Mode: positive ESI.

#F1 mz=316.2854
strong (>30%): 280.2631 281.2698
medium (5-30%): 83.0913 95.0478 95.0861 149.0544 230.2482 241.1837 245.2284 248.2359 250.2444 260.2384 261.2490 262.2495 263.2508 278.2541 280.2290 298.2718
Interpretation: Ion formula C18H38NO3+; adduct and structure open. Confidence 0.94. tR 5.2 min.
Peaks:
  95.0861 = C7H11+
  230.2482 = C14H32NO+ (loss of C4H6O2)
  248.2359 = C17H30N+ (loss of CH8O3)
  280.2631 = C18H34NO+ (loss of 2 H2O)
  298.2718 = C18H36NO2+ (loss of H2O)

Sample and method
Organism or sample type: Homo sapiens
Instrument: maXis impact HD
Method: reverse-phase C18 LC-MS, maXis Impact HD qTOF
Material: stool (fecal swab)
Extract: 90% ethanol-water
Dataset: American Gut Phase 1 - Metabolomics
Tags: human, stool, fecal, metabolome
